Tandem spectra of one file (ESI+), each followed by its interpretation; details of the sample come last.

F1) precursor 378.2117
79.0548 32 C6H7+
93.0703 41 C7H9+
121.1013 100 C9H13+
122.1046 13
177.1272 6 C12H17O+
237.1482 9 C14H21O3+
241.1432 6 C13H21O4+
301.1641 12 C15H25O6+ loss of C2H7NO2
319.1511 14
Best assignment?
Likely formula C17H28O8 ([M+NH4]+, ion C17H32NO8+). Likely class: Carboxylic acids and derivatives. (p = 0.99). Retention time: 4.3 min.
Possible structures for C17H28O8 [M+NH4]+ (probability): 0.21 4,6,8-triacetyloxynonan-2-yl acetate, CC(=O)OC(C)CC(CC(CC(C)OC(C)=O)OC(C)=O)OC(C)=O; 0.14 [5-acetyloxy-3,3-bis(2-acetyloxyethyl)pentyl] acetate, CC(=O)OCCC(CCOC(C)=O)(CCOC(C)=O)CCOC(C)=O; 0.06 [(2R,3R,4R,5S)-3,4,5-triacetyloxynonan-2-yl] acetate, CCCCC(OC(C)=O)C(OC(C)=O)C(OC(C)=O)C(C)OC(C)=O; 0.59 none of these

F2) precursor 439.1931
91.0546 8 C7H7+
101.0600 6 C5H9O2+
105.0702 4 C8H9+
119.0857 22 C9H11+
133.1012 4
135.1168 5 C10H15+
159.1166 11 C12H15+
177.1272 8 C12H17O+
259.1301 5 C14H20NaO3+
319.1511 29 C16H24NaO5+
320.1545 6
379.1722 67 C18H28NaO7+ loss of C2H4O2
380.1757 17
439.1932 100 C20H32NaO9+ precursor
What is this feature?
Likely formula C20H32O9 ([M+Na]+, ion C20H32NaO9+). Likely class: Carboxylic acids and derivatives. (p = 0.98). Retention time: 3.9 min.

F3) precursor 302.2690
79.0548 29 C6H7+
81.0704 10 C6H9+
93.0703 19 C7H9+
107.0858 100 C8H11+
121.1013 21 C9H13+
122.1046 13
125.0961 48 C8H13O+
149.1324 12 C11H17+
167.1065 10
167.1429 20
227.1636 13
236.2371 8 C16H30N+ loss of CH6O3
266.2474 35 C17H32NO+ loss of 2 H2O
267.2508 8
What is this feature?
Likely formula C17H35NO3 ([M+H]+, ion C17H36NO3+). (p = 0.84). Retention time: 4.3 min.

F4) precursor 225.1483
79.0548 65 C6H7+
81.0712 39
93.0713 36
95.0859 37 C7H11+
105.0702 36 C8H9+
107.0858 99 C8H11+
109.0650 23 C7H9O+
121.1014 23 C9H13+
123.0821 21
123.1170 28 C9H15+
125.0963 41 C8H13O+
147.1169 20 C11H15+ loss of C2H6O3
165.1273 100 C11H17O+ loss of C2H4O2
225.1482 39 C13H21O3+ precursor
What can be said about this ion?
The ion is C13H21O3+. (p = 1.00). Retention time: 4.1 min.

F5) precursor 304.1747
79.0548 4 C6H7+
81.0704 9 C6H9+
87.0446 13 C4H7O2+
95.0496 7 C6H7O+
107.0858 17 C8H11+
109.1015 4 C8H13+
113.0599 8 C6H9O2+
125.0962 100 C8H13O+
126.0995 11
185.1172 8 C10H17O3+
What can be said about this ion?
Likely formula C14H22O6 ([M+NH4]+, ion C14H26NO6+). (p = 0.92). Retention time: 4.2 min.

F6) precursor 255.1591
93.0704 9 C7H9+
95.0859 10 C7H11+
107.0858 10 C8H11+
109.1014 15 C8H13+
135.1167 8 C10H15+
137.0960 7 C9H13O+
139.0753 12 C8H11O2+
144.1747 10
149.1325 18 C11H17+
151.1481 9 C11H19+
167.1430 7 C11H19O+ loss of C3H4O3
195.1379 100 C12H19O2+ loss of C2H4O2
196.1413 15
255.1587 11 C14H23O4+ precursor
What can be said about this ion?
The ion is C14H23O4+. (p = 0.99). Retention time: 4.2 min.

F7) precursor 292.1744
95.0859 100 C7H11+
96.0891 10
155.1064 12 C9H15O2+
215.1275 18 C11H19O4+ loss of C2H7NO2
Best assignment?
Likely formula C13H22O6 ([M+NH4]+, ion C13H26NO6+). Likely class: Carboxylic acids and derivatives. (p = 0.99). Retention time: 3.9 min.

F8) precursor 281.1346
81.0705 7 C6H9+
83.0862 5 C6H11+
93.0704 4 C7H9+
95.0860 10 C7H11+
97.1016 5 C7H13+
98.9846 30
109.1014 6 C8H13+
163.1117 7 C11H15O+
184.1693 19
221.1146 100 C11H18NaO3+ loss of C2H4O2
222.1180 14
281.1356 51 C13H22NaO5+ precursor
Which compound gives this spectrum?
Likely formula C13H22O5 ([M+Na]+, ion C13H22NaO5+). (p = 0.98). Retention time: 4.2 min.

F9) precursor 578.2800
81.0705 24 C6H9+
87.0446 28 C4H7O2+
89.0602 65 C4H9O2+
95.0496 56 C6H7O+
117.0701 22 C9H9+
131.0872 27
133.0860 45
143.0855 53 C11H11+
159.1167 32 C12H15+
183.1168 42 C14H15+
201.1273 100 C14H17O+
261.1483 44 C16H21O3+
321.1693 74 C18H25O5+
381.1901 37 C20H29O7+
What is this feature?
Likely formula C26H40O13 ([M+NH4]+, ion C26H44NO13+). (p = 0.98). Retention time: 4.3 min.

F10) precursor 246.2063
124.0870 27
156.1746 14 C10H22N+ loss of C3H6O3
184.1695 100 C11H22NO+ loss of C2H6O2
185.1729 15
218.2112 9 C12H28NO2+ loss of CO
Which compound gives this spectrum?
Likely formula C13H27NO3 ([M+H]+, ion C13H28NO3+). (p = 0.97). Retention time: 4.1 min.
Possible structures for C13H27NO3 [M+H]+ (probability): 0.16 CCCCCCCCN(C=O)CCOCCO (in silico); 0.84 none of these

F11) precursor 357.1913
81.0705 29 C6H9+
91.0556 39
93.0703 31 C7H9+
105.0702 54 C8H9+
107.0858 32 C8H11+
119.0857 91 C9H11+
123.0806 100 C8H11O+
131.0856 26 C10H11+
133.1011 31
135.1167 34 C10H15+
159.1167 66 C12H15+
177.1273 75 C12H17O+
183.1015 72 C10H15O3+
237.1483 46 C14H21O3+
Annotation?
Likely formula C18H28O7 ([M+H]+, ion C18H29O7+). (p = 0.94). Retention time: 4.0 min.

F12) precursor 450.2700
81.0704 48 C6H9+
91.0547 39 C7H7+
93.0703 90 C7H9+
95.0860 47 C7H11+
105.0702 53 C8H9+
111.0807 58 C7H11O+
119.0857 72 C9H11+
121.1013 39 C9H13+
133.1012 71
171.1015 89 C9H15O3+
175.1480 100 C13H19+
193.1587 64 C13H21O+
253.1798 57 C15H25O3+
313.2005 52 C17H29O5+
Annotation?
Likely formula C21H36O9 ([M+NH4]+, ion C21H40NO9+). Likely class: Carboxylic acids and derivatives. (p = 0.97). Retention time: 4.3 min.

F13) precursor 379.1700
81.0705 14 C6H9+
91.0547 15 C7H7+
93.0703 12 C7H9+
99.0809 14 C6H11O+
119.0872 17
121.1013 22 C9H13+
135.1170 15 C10H15+
159.1168 13 C12H15+
177.1275 10 C12H17O+
297.1693 11
319.1513 100 C16H24NaO5+ loss of C2H4O2
320.1547 24
321.1716 14 C18H25O5+ loss of H3NaO2
379.1722 99 C18H28NaO7+ precursor
What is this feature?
Likely formula C18H28O7 ([M+Na]+, ion C18H28NaO7+). (p = 0.96). Retention time: 4.1 min.

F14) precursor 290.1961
81.0704 4 C6H9+
83.0860 5 C6H11+
93.0703 9 C7H9+
95.0859 100 C7H11+
107.0858 10 C8H11+
109.1014 9 C8H13+
113.0963 7 C7H13O+
135.1168 32 C10H15+
136.1201 4
153.1273 64 C10H17O+
154.1306 9
155.1064 14 C9H15O2+
213.1483 22 C12H21O3+ loss of C2H7NO2
215.1276 19 C11H19O4+ loss of C3H9NO
What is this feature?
Likely formula C14H24O5 ([M+NH4]+, ion C14H28NO5+). (p = 0.97). Retention time: 4.0 min.

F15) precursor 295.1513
91.0546 8 C7H7+
93.0703 13 C7H9+
95.0495 19 C6H7O+
107.0858 7 C8H11+
117.0700 7 C9H9+
119.0857 23 C9H11+
131.0855 9 C10H11+
133.1011 9
135.1168 11 C10H15+
159.1167 20 C12H15+
177.1272 18 C12H17O+
235.1302 62 C12H20NaO3+ loss of C2H4O2
236.1336 11
295.1512 100 C14H24NaO5+ precursor
What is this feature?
Likely formula C14H24O5 ([M+Na]+, ion C14H24NaO5+). (p = 1.00). Retention time: 4.2 min.

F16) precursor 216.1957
87.0445 8 C4H7O2+
156.1746 15 C10H22N+ loss of C2H4O2
174.1851 100 C10H24NO+ loss of C2H2O
175.1885 14
198.1850 12 C12H24NO+ loss of H2O
216.1956 31 C12H26NO2+ precursor
Annotation?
Likely formula C12H25NO2 ([M+H]+, ion C12H26NO2+). Likely class: Carboxylic acids and derivatives. (p = 1.00). Retention time: 4.1 min.
Possible structures for C12H25NO2 [M+H]+ (probability): 0.20 CCCCCCCCN(CCO)C(C)=O (in silico); 0.80 none of these

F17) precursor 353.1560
83.0497 9 C5H7O+
105.0701 7 C8H9+
109.1016 6 C8H13+
133.1029 10
151.1117 27 C10H15O+
175.1116 14 C12H15O+
211.1331 8 C12H19O3+
230.1401 9
233.1147 26 C12H18NaO3+
235.1327 10 C14H19O3+
293.1355 59 C14H22NaO5+ loss of C2H4O2
294.1395 12
295.1546 6 C16H23O5+ loss of H3NaO2
353.1565 100 C16H26NaO7+ precursor
What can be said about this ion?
Likely formula C16H26O7 ([M+Na]+, ion C16H26NaO7+). (p = 0.97). Retention time: 4.0 min.

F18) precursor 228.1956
81.0705 44 C6H9+
83.0861 41 C6H11+
93.0703 12 C7H9+
95.0860 100 C7H11+
97.1016 29 C7H13+
107.0859 15 C8H11+
109.1015 79 C8H13+
119.0857 17 C9H11+
133.1012 36
175.1480 69 C13H19+ loss of 2 H2O + NH3
176.1515 13
184.1695 22 C11H22NO+ loss of C2H4O
193.1586 32 C13H21O+ loss of H2O + NH3
228.1959 16 C13H26NO2+ precursor
Best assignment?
The ion is C13H26NO2+. Likely class: Fatty Acyls. (p = 1.00). Retention time: 4.1 min.

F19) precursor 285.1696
79.0548 21 C6H7+
81.0704 19 C6H9+
93.0703 24 C7H9+
95.0859 20 C7H11+
105.0702 33 C8H9+
107.0858 100 C8H11+
116.0708 13
119.0871 13
121.1013 17 C9H13+
123.0807 15 C8H11O+
123.1170 14 C9H15+
147.1167 56 C11H15+
165.1273 74 C11H17O+
225.1483 41 C13H21O3+ loss of C2H4O2
What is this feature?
Likely formula C15H24O5 ([M+H]+, ion C15H25O5+). (p = 0.92). Retention time: 4.1 min.

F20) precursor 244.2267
86.0606 7 C4H8NO+
100.0760 14 C5H10NO+
198.2214 5 C13H28N+ loss of CH2O2
226.2162 100 C14H28NO+ loss of H2O
227.2196 17
244.2268 54 C14H30NO2+ precursor
What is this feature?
Likely formula C14H29NO2 ([M+H]+, ion C14H30NO2+). (p = 0.83). Retention time: 3.9 min.

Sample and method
Species: Homo sapiens
MS platform: Q Exactive
Study design: Skin swabs from the left hip of two human corpses were collected at multiple time points during a forensic decomposition study. The design follows days since placement and the transition before and after body rupture.
Preparation in this study: Dry skin swabs extracted and analysed by LC-MS on a Q Exactive; injection and extraction blanks included.
Material: skin swab, left hip (dry swab)
Clinical group: pre rupture
Time: 2 days since placement
Project: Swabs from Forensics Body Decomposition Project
